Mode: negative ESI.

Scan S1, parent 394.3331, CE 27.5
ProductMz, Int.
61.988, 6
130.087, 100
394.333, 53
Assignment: Ion C24H44NO3-, likely [M-H]- of C24H45NO3; structure open. (p = 0.92).
Annotated peaks: m/z 130.087 C6H12NO2-; m/z 394.333 C24H44NO3- precursor

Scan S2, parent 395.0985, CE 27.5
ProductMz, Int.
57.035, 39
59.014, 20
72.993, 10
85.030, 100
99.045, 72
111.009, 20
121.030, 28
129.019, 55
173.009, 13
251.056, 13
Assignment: Ion C18H19O10-, likely [M-H]- of C18H20O10; structure open. (p = 1.00).
Annotated peaks: m/z 57.035 C3H5O-; m/z 59.014 C2H3O2-; m/z 72.993 C2HO3-; m/z 85.030 C4H5O2-; m/z 99.045 C5H7O2-; m/z 111.009 C5H3O3-; m/z 121.030 C7H5O2-; m/z 129.019 C5H5O4-; m/z 173.009 C6H5O6-; m/z 251.056 C12H11O6-

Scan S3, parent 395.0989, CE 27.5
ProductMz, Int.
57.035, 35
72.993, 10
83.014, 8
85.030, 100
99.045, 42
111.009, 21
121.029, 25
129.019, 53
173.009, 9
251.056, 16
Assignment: Ion C18H19O10-, likely [M-H]- of C18H20O10; structure open. (p = 1.00).
Annotated peaks: m/z 57.035 C3H5O-; m/z 72.993 C2HO3-; m/z 83.014 C4H3O2-; m/z 85.030 C4H5O2-; m/z 99.045 C5H7O2-; m/z 111.009 C5H3O3-; m/z 121.029 C7H5O2-; m/z 129.019 C5H5O4-; m/z 173.009 C6H5O6-; m/z 251.056 C12H11O6-

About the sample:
Organism listed for the study: Glycine max
Mass spectrometer: Q Exactive
Title: Reference metabolome of Glycine max, several tissues, redundant spectra removed
